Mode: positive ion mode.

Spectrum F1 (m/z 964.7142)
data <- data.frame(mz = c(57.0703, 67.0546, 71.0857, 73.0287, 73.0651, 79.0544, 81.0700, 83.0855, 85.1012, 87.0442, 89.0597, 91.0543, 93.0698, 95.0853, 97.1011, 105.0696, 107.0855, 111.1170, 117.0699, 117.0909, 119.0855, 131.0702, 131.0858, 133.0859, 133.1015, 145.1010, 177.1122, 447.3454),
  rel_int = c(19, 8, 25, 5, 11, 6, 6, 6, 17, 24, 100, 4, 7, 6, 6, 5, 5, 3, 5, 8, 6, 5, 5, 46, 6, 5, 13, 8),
  assignment = c("C4H9+", "C5H7+", "C5H11+", "C3H5O2+", "C4H9O+", "C6H7+", "C6H9+", "C6H11+", "C6H13+", "C4H7O2+", "C4H9O2+", "C7H7+", "C7H9+", "C7H11+", "C7H13+", "C8H9+", "C8H11+", NA, "C9H9+", "C6H13O2+", "C9H11+", "C6H11O3+", "C10H11+", NA, NA, "C11H13+", "C8H17O4+", "C28H47O4+"))
Call: Likely formula C48H98O17 ([M+NH4]+, ion C48H102NO17+). (p = 0.92). tR 489 s.
Ranked candidates for C48H98O17 [M+NH4]+: CCCCCCCCCCCCCCCCOCCOCCOCCOCCOCCOCCOCCOCCOCCOCCOCCOCCOCCOCCOCCOCCO, p=30%; none of these, p=70%

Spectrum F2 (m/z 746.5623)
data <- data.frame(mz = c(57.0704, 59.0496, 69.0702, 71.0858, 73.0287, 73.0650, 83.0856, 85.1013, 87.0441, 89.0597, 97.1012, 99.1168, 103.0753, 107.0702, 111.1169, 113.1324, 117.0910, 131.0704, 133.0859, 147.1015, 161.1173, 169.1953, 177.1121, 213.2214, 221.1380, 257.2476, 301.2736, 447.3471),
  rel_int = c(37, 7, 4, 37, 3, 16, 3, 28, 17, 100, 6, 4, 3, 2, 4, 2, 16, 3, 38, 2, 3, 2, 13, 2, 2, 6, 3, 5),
  assignment = c("C4H9+", "C3H7O+", "C5H9+", "C5H11+", NA, "C4H9O+", NA, "C6H13+", "C4H7O2+", "C4H9O2+", "C7H13+", NA, NA, NA, "C8H15+", NA, "C6H13O2+", NA, NA, NA, NA, NA, "C8H17O4+", NA, NA, "C16H33O2+", NA, NA))
Call: Likely formula C37H76O13 ([M+NH4]+, ion C37H80NO13+). (p = 0.96). tR 425 s.
Ranked candidates for C37H76O13 [M+NH4]+: CCCCCCCCCCCCCOCCOCCOCCOCCOCCOCCOCCOCCOCCOCCOCCOCCO, p=30%; CC(C)CCCCCCCCCCOCCOCCOCCOCCOCCOCCOCCOCCOCCOCCOCCOCCO, p=6%; none of these, p=64%

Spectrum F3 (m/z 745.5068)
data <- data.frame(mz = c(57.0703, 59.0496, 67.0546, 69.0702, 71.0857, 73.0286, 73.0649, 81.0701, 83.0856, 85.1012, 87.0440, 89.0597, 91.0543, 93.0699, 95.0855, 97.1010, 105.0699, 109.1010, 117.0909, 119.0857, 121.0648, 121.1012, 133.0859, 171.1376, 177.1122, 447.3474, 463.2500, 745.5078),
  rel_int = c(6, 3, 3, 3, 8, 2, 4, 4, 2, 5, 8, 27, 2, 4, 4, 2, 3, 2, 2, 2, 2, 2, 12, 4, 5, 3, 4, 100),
  assignment = c("C4H9+", "C3H7O+", "C5H7+", "C5H9+", "C5H11+", "C3H5O2+", "C4H9O+", "C6H9+", "C6H11+", "C6H13+", "C4H7O2+", "C4H9O2+", "C7H7+", "C7H9+", "C7H11+", "C7H13+", "C8H9+", "C8H13+", "C6H13O2+", "C9H11+", "C8H9O+", "C9H13+", NA, "C10H19O2+", "C8H17O4+", NA, "C20H40NaO10+", "C38H74NaO12+ precursor"))
Call: Likely formula C38H74O12 ([M+Na]+, ion C38H74NaO12+). This ion alone may not settle the call. (p = 0.92). tR 483 s.

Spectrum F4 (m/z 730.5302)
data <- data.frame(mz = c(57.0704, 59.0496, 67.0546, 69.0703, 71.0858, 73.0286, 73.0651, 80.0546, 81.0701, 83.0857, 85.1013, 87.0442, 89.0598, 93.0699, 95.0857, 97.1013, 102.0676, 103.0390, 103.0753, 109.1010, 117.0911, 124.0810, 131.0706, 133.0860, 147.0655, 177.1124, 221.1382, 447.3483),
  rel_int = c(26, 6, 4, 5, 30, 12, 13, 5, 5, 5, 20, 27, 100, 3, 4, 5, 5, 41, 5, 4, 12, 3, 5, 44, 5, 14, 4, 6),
  assignment = c("C4H9+", "C3H7O+", NA, "C5H9+", "C5H11+", "C3H5O2+", "C4H9O+", NA, "C6H9+", "C6H11+", "C6H13+", "C4H7O2+", "C4H9O2+", NA, "C7H11+", "C7H13+", NA, "C4H7O3+", "C5H11O2+", NA, "C6H13O2+", NA, "C6H11O3+", NA, "C6H11O4+", "C8H17O4+", NA, NA))
Call: Likely formula C36H72O13 ([M+NH4]+, ion C36H76NO13+). (p = 0.96). tR 456 s.
Ranked candidates for C36H72O13 [M+NH4]+: CCCCCCCCCCCCCCOCCOCCOCCOCCOCCOCCOCCOCCOCCOCCOCC(=O)O, p=30%; CCCCCCCCCCOCCOCCOCCOCCOCCOCCOCCOCCOCCOCCOCC(=O)OC(C)(C)C, p=14%; none of these, p=56%

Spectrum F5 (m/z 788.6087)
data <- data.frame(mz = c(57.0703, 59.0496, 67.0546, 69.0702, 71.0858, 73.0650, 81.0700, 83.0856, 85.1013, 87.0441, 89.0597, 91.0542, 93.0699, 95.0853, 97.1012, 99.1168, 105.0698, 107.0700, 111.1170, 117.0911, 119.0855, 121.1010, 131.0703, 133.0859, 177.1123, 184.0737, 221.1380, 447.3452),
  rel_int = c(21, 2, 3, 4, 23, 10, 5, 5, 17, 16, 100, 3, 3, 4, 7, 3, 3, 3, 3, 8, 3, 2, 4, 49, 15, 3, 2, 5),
  assignment = c("C4H9+", NA, NA, NA, "C5H11+", "C4H9O+", "C6H9+", "C6H11+", "C6H13+", "C4H7O2+", "C4H9O2+", NA, NA, NA, "C7H13+", NA, NA, NA, NA, "C6H13O2+", NA, NA, "C6H11O3+", NA, "C8H17O4+", NA, NA, NA))
Call: Likely formula C40H82O13 ([M+NH4]+, ion C40H86NO13+). (p = 0.99). tR 495 s.
Ranked candidates for C40H82O13 [M+NH4]+: CCCCCCCCCCCCCCCCOCCOCCOCCOCCOCCOCCOCCOCCOCCOCCOCCOCCO, p=30%; none of these, p=70%

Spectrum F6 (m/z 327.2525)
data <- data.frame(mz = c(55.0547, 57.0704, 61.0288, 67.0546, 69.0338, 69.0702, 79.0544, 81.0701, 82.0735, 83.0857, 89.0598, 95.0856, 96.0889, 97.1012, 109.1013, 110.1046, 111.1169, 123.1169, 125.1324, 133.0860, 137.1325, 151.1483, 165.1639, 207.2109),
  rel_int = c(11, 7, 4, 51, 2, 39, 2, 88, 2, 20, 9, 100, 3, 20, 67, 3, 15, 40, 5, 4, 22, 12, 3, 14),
  assignment = c("C4H7+", "C4H9+", "C2H5O2+", "C5H7+", NA, "C5H9+", NA, "C6H9+", NA, "C6H11+", NA, "C7H11+", NA, "C7H13+", "C8H13+", NA, "C8H15+", "C9H15+", "C9H17+", NA, "C10H17+", "C11H19+", NA, "C15H27+"))
Call: Likely formula C19H34O4 ([M+H]+, ion C19H35O4+). (p = 0.94). tR 436 s.

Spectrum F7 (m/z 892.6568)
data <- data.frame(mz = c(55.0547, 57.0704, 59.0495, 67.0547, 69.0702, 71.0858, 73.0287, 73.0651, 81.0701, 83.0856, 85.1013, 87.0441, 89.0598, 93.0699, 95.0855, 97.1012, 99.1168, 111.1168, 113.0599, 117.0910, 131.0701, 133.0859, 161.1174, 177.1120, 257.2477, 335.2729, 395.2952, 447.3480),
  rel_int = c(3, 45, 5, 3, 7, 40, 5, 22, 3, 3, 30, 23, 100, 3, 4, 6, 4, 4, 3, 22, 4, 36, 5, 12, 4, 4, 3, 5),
  assignment = c(NA, "C4H9+", "C3H7O+", NA, "C5H9+", "C5H11+", "C3H5O2+", "C4H9O+", NA, NA, "C6H13+", "C4H7O2+", "C4H9O2+", NA, NA, "C7H13+", "C7H15+", NA, NA, "C6H13O2+", "C6H11O3+", NA, "C8H17O3+", "C8H17O4+", "C16H33O2+", NA, NA, "C28H47O4+"))
Call: Likely formula C44H90O16 ([M+NH4]+, ion C44H94NO16+). (p = 0.92). tR 434 s.
Ranked candidates for C44H90O16 [M+NH4]+: CCCCCCCCCCCCCCOCCOCCOCCOCCOCCOCCOCCOCCOCCOCCOCCOCCOCCOCCOCCO, p=30%; none of these, p=70%

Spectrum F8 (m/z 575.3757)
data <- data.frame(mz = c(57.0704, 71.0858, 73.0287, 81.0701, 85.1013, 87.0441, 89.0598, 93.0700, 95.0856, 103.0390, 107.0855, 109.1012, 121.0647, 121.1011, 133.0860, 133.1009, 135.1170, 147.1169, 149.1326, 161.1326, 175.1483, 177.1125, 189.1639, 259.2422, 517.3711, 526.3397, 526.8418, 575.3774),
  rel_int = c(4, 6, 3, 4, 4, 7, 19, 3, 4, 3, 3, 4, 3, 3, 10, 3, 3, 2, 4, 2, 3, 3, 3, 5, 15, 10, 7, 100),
  assignment = c("C4H9+", "C5H11+", "C3H5O2+", "C6H9+", "C6H13+", "C4H7O2+", "C4H9O2+", "C7H9+", "C7H11+", "C4H7O3+", "C8H11+", "C8H13+", "C8H9O+", "C9H13+", NA, NA, "C10H15+", "C11H15+", "C11H17+", "C12H17+", "C13H19+", "C8H17O4+", "C14H21+", "C19H31+", NA, NA, NA, "C28H56NaO10+ precursor"))
Call: Likely formula C28H56O10 ([M+Na]+, ion C28H56NaO10+). This ion alone may not settle the call. (p = 0.93). tR 418 s.

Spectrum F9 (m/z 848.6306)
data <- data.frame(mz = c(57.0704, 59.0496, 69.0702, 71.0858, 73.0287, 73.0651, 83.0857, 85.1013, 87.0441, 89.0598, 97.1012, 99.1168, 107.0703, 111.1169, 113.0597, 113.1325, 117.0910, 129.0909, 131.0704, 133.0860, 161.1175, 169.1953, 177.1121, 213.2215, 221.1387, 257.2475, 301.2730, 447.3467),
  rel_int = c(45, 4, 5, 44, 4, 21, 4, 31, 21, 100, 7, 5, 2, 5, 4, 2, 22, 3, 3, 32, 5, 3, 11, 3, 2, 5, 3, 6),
  assignment = c("C4H9+", NA, "C5H9+", "C5H11+", "C3H5O2+", "C4H9O+", NA, "C6H13+", "C4H7O2+", "C4H9O2+", "C7H13+", "C7H15+", NA, "C8H15+", NA, NA, "C6H13O2+", NA, NA, NA, "C8H17O3+", NA, "C8H17O4+", NA, NA, "C16H33O2+", NA, "C28H47O4+"))
Call: Likely formula C42H86O15 ([M+NH4]+, ion C42H90NO15+). (p = 0.95). tR 435 s.
Ranked candidates for C42H86O15 [M+NH4]+: CCCCCCCCCCCCCCOCCOCCOCCOCCOCCOCCOCCOCCOCCOCCOCCOCCOCCOCCO, p=30%; none of these, p=70%

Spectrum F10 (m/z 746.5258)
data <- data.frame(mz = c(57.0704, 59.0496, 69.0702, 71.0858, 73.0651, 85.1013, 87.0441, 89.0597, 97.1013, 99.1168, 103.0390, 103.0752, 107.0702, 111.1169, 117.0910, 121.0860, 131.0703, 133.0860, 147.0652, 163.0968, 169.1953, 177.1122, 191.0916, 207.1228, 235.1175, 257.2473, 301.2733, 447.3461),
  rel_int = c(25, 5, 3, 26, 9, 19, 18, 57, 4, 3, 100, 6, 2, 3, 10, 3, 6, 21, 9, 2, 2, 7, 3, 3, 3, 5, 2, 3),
  assignment = c("C4H9+", "C3H7O+", NA, "C5H11+", "C4H9O+", "C6H13+", "C4H7O2+", "C4H9O2+", NA, NA, "C4H7O3+", "C5H11O2+", NA, NA, "C6H13O2+", NA, "C6H11O3+", NA, "C6H11O4+", NA, NA, "C8H17O4+", NA, NA, NA, "C16H33O2+", NA, NA))
Call: Likely formula C36H72O14 ([M+NH4]+, ion C36H76NO14+). Class: Carboxylic acids and derivatives. (p = 0.99). tR 415 s.
Ranked candidates for C36H72O14 [M+NH4]+: CCCCCCCCCCCCOCCOCCOCCOCCOCCOCCOCCOCCOCCOCCOCCOCC(=O)O, p=49%; CCCCCCCCCCCCOCCOCCOC(=O)COCCOCCOCCOCCOCCOCCOCCOCCOCCO (in silico), p=4%; none of these, p=47%

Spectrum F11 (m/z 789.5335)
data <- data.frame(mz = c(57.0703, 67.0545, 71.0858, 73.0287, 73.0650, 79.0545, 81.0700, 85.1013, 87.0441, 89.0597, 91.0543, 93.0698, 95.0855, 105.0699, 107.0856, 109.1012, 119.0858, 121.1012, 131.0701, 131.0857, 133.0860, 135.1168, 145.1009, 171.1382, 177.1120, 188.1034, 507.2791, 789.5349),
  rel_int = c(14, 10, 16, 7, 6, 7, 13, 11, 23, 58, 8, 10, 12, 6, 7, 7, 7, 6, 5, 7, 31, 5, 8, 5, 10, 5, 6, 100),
  assignment = c("C4H9+", "C5H7+", "C5H11+", "C3H5O2+", "C4H9O+", "C6H7+", "C6H9+", "C6H13+", "C4H7O2+", "C4H9O2+", "C7H7+", "C7H9+", "C7H11+", "C8H9+", "C8H11+", "C8H13+", "C9H11+", "C9H13+", "C6H11O3+", "C10H11+", NA, "C10H15+", "C11H13+", "C10H19O2+", "C8H17O4+", NA, NA, "C40H78NaO13+ precursor"))
Call: Likely formula C40H78O13 ([M+Na]+, ion C40H78NaO13+). This ion alone may not settle the call. (p = 0.91). tR 482 s.

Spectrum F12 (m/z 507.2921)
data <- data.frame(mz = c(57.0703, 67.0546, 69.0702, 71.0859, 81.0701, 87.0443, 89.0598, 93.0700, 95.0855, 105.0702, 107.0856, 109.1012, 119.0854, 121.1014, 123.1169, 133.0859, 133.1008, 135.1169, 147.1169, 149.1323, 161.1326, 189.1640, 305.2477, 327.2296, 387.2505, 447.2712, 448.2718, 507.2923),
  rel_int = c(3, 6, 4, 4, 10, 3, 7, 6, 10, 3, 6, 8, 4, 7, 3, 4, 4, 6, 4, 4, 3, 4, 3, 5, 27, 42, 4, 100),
  assignment = c("C4H9+", "C5H7+", "C5H9+", "C5H11+", "C6H9+", "C4H7O2+", "C4H9O2+", "C7H9+", "C7H11+", "C8H9+", "C8H11+", "C8H13+", "C9H11+", "C9H13+", "C9H15+", NA, NA, "C10H15+", "C11H15+", "C11H17+", "C12H17+", "C14H21+", "C20H33O2+", "C20H32NaO2+", "C22H36NaO4+", "C24H40NaO6+ loss of C2H4O2", NA, "C26H44NaO8+ precursor"))
Call: Likely formula C26H44O8 ([M+Na]+, ion C26H44NaO8+). (p = 0.98). tR 433 s.

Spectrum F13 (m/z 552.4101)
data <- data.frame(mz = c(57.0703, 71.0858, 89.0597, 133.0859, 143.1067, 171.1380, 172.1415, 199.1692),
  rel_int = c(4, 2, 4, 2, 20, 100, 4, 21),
  assignment = c(NA, NA, "C4H9O2+", NA, "C8H15O2+", "C10H19O2+", NA, "C12H23O2+"))
Call: Likely formula C28H54O9 ([M+NH4]+, ion C28H58NO9+). (p = 0.99). tR 462 s.
Ranked candidates for C28H54O9 [M+NH4]+: CCCCCCCC(=O)OCCOCCOCCOCCOCCOCCOC(=O)CCCCCCC, p=42%; CCCCCCCCCC(=O)OCCOCCOCCOCCOCCOCCOC(=O)CCCCC, p=30%; CCCCCCCC(=O)OCCOCCOCCOCCOCCOCCOC(=O)C(CC)CCCC, p=5%; none of these, p=23%

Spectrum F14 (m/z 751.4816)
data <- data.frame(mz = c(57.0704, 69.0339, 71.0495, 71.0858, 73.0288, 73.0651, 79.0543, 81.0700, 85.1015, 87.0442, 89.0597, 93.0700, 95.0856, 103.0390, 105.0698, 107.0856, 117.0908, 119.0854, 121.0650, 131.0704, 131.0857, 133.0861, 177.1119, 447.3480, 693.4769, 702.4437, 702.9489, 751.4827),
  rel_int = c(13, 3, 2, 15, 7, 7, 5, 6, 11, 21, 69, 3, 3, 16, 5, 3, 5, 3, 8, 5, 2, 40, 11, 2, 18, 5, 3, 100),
  assignment = c("C4H9+", "C4H5O+", NA, "C5H11+", "C3H5O2+", "C4H9O+", "C6H7+", "C6H9+", "C6H13+", "C4H7O2+", "C4H9O2+", "C7H9+", NA, "C4H7O3+", "C8H9+", "C8H11+", "C6H13O2+", NA, "C8H9O+", "C6H11O3+", NA, NA, "C8H17O4+", NA, NA, NA, NA, "C36H72NaO14+ precursor"))
Call: Likely formula C36H72O14 ([M+Na]+, ion C36H72NaO14+). This ion alone may not settle the call. (p = 0.92). tR 415 s.

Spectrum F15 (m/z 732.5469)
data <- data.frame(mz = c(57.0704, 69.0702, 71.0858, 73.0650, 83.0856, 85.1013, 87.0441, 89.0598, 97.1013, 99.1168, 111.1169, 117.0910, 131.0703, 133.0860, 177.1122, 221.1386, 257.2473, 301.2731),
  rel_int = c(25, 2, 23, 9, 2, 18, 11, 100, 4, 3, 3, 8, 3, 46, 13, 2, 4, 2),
  assignment = c("C4H9+", NA, "C5H11+", "C4H9O+", NA, "C6H13+", "C4H7O2+", "C4H9O2+", NA, NA, NA, "C6H13O2+", NA, NA, "C8H17O4+", NA, NA, NA))
Call: Likely formula C36H74O13 ([M+NH4]+, ion C36H78NO13+). (p = 0.91). tR 413 s.
Ranked candidates for C36H74O13 [M+NH4]+: CCCCCCCCCCCCOCCOCCOCCOCCOCCOCCOCCOCCOCCOCCOCCOCCO, p=46%; none of these, p=54%

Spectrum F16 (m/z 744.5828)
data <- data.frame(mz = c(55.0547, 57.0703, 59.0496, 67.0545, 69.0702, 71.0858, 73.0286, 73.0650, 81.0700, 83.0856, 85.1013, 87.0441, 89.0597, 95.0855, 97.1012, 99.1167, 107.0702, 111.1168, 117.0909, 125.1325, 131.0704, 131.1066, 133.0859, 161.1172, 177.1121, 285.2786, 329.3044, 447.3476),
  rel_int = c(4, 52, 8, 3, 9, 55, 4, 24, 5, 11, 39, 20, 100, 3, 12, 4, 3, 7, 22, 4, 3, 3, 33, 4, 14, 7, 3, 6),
  assignment = c("C4H7+", "C4H9+", "C3H7O+", NA, "C5H9+", "C5H11+", NA, "C4H9O+", "C6H9+", "C6H11+", "C6H13+", "C4H7O2+", "C4H9O2+", NA, "C7H13+", NA, NA, "C8H15+", "C6H13O2+", NA, NA, NA, NA, NA, "C8H17O4+", "C18H37O2+", NA, NA))
Call: Likely formula C38H78O12 ([M+NH4]+, ion C38H82NO12+). Class: Organooxygen compounds. (p = 0.96). tR 482 s.
Ranked candidates for C38H78O12 [M+NH4]+: CCCCCCCCCCCCCCCCOCCOCCOCCOCCOCCOCCOCCOCCOCCOCCOCCO, p=44%; none of these, p=56%

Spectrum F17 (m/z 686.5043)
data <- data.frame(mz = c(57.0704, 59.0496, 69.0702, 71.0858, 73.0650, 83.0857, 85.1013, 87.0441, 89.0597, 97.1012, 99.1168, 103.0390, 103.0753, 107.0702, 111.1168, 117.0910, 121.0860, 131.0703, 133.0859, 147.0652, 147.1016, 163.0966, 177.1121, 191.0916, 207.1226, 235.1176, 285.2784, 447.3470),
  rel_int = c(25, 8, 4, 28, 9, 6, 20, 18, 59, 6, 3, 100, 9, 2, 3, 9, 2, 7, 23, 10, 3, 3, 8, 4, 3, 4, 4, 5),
  assignment = c("C4H9+", "C3H7O+", "C5H9+", "C5H11+", "C4H9O+", "C6H11+", "C6H13+", "C4H7O2+", "C4H9O2+", "C7H13+", NA, "C4H7O3+", "C5H11O2+", NA, NA, "C6H13O2+", NA, "C6H11O3+", NA, "C6H11O4+", NA, NA, "C8H17O4+", NA, NA, NA, NA, NA))
Call: Likely formula C34H68O12 ([M+NH4]+, ion C34H72NO12+). (p = 0.94). tR 456 s.
Ranked candidates for C34H68O12 [M+NH4]+: CCCCCCCCCCCCCCOCCOCCOCCOCCOCCOCCOCCOCCOCCOCC(=O)O, p=11%; CCCCCCCCCCOCCOCCOCCOCCOCCOCCOCCOCCOCCOCC(=O)OC(C)(C)C, p=7%; CCCCCCCCCCCCCCOC(=O)COCCOCCOCCOCCOCCOCCOCCOCCOCCO (in silico), p=5%; none of these, p=77%

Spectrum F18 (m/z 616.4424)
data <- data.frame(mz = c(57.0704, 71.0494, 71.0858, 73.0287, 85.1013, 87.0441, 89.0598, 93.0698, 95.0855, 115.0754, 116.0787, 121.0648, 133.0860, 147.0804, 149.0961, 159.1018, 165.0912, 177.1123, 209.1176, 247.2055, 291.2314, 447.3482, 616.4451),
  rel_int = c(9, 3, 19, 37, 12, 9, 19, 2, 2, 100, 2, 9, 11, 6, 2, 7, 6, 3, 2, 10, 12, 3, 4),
  assignment = c("C4H9+", "C4H7O+", "C5H11+", NA, "C6H13+", "C4H7O2+", NA, "C7H9+", NA, "C6H11O2+", NA, "C8H9O+", NA, "C10H11O+", "C10H13O+", "C8H15O3+", "C10H13O2+", NA, "C12H17O3+", "C17H27O+", "C19H31O2+", NA, "C33H62NO9+ precursor"))
Call: Level 3: related to the [M+NH4]+ ion of Nonoxynol-9, CCCCCCCCCc1ccc(OCCOCCOCCOCCOCCOCCOCCOCCOCCO)cc1, with -H2O (-18.0106 Da). Ion formula C33H62NO9+. The scaffold is a hypothesis. tR 441 s.

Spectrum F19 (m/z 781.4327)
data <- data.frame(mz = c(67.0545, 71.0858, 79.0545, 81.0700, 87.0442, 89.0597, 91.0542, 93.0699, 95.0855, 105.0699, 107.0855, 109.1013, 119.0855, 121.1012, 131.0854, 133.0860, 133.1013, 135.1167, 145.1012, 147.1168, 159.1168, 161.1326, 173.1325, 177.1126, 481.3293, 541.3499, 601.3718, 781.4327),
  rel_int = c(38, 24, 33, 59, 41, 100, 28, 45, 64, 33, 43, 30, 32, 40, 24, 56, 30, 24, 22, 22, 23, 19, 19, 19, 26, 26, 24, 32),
  assignment = c("C5H7+", "C5H11+", "C6H7+", "C6H9+", "C4H7O2+", "C4H9O2+", "C7H7+", "C7H9+", "C7H11+", "C8H9+", "C8H11+", "C8H13+", "C9H11+", "C9H13+", "C10H11+", NA, NA, "C10H15+", "C11H13+", "C11H15+", "C12H15+", "C12H17+", "C13H17+", "C8H17O4+", "C31H45O4+", "C33H49O6+", "C35H53O8+", "C41H65O14+ precursor"))
Call: Best formula C41H64O14 as [M+H]+; not identified further. tR 446 s.

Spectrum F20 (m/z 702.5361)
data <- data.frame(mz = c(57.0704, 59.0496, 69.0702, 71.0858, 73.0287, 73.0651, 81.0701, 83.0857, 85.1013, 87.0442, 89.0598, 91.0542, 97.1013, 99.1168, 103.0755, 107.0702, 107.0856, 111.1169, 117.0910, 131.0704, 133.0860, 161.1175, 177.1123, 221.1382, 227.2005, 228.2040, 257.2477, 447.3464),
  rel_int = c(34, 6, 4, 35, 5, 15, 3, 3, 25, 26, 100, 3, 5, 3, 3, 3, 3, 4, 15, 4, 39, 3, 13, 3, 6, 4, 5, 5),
  assignment = c("C4H9+", "C3H7O+", "C5H9+", "C5H11+", "C3H5O2+", "C4H9O+", NA, NA, "C6H13+", "C4H7O2+", "C4H9O2+", NA, "C7H13+", NA, NA, NA, NA, NA, "C6H13O2+", "C6H11O3+", NA, NA, "C8H17O4+", NA, "C14H27O2+", NA, "C16H33O2+", NA))
Call: Likely formula C35H72O12 ([M+NH4]+, ion C35H76NO12+). (p = 0.94). tR 427 s.
Ranked candidates for C35H72O12 [M+NH4]+: CCCCCCCCCCCCCOCCOCCOCCOCCOCCOCCOCCOCCOCCOCCOCCO, p=30%; CC(C)CCCCCCCCCCOCCOCCOCCOCCOCCOCCOCCOCCOCCOCCOCCO, p=8%; none of these, p=62%

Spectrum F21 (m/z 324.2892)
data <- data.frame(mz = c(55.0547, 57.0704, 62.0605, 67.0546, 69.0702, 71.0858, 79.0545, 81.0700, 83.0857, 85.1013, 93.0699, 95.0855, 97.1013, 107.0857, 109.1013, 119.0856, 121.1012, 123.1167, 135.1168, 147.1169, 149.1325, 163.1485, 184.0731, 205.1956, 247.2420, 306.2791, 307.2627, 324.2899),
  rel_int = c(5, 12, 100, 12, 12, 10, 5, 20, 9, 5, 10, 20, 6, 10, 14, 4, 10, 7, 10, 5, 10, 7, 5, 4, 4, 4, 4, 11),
  assignment = c("C4H7+", "C4H9+", "C2H8NO+", "C5H7+", "C5H9+", "C5H11+", "C6H7+", "C6H9+", "C6H11+", "C6H13+", "C7H9+", "C7H11+", "C7H13+", "C8H11+", "C8H13+", "C9H11+", "C9H13+", "C9H15+", "C10H15+", "C11H15+", "C11H17+", "C12H19+", NA, "C15H25+", "C18H31+ loss of C2H7NO2", NA, "C20H35O2+ loss of NH3", "C20H38NO2+ precursor"))
Call: Lipid NAE 18:2 (C20H37NO2, [M+H]+); chains and positions are not fixed. (p = 0.95). tR 415 s.

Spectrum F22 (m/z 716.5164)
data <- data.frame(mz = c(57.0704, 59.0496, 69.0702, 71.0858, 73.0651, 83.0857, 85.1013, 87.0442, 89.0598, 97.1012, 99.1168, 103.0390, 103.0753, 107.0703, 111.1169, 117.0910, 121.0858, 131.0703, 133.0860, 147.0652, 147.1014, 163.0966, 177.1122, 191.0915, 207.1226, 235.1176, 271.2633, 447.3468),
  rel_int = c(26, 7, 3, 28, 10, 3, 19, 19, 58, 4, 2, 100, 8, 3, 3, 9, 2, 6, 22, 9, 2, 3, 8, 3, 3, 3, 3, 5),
  assignment = c("C4H9+", "C3H7O+", NA, "C5H11+", "C4H9O+", NA, "C6H13+", "C4H7O2+", "C4H9O2+", "C7H13+", NA, "C4H7O3+", "C5H11O2+", NA, NA, "C6H13O2+", NA, "C6H11O3+", NA, "C6H11O4+", NA, NA, "C8H17O4+", NA, NA, NA, NA, NA))
Call: Likely formula C35H70O13 ([M+NH4]+, ion C35H74NO13+). (p = 0.93). tR 434 s.
Ranked candidates for C35H70O13 [M+NH4]+: CCCCCCCCCCCCCOCCOCCOCCOCCOCCOCCOCCOCCOCCOCCOCC(=O)O, p=49%; none of these, p=51%

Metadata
Sample origin: Homo sapiens
Acquired on: Q Exactive
Study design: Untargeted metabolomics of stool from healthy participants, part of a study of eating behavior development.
Sample: method: C18 RP-UHPLC, Q Exactive, positive mode; extract: ethanol-water (9:1); clinical group: healthy; material: stool
Study: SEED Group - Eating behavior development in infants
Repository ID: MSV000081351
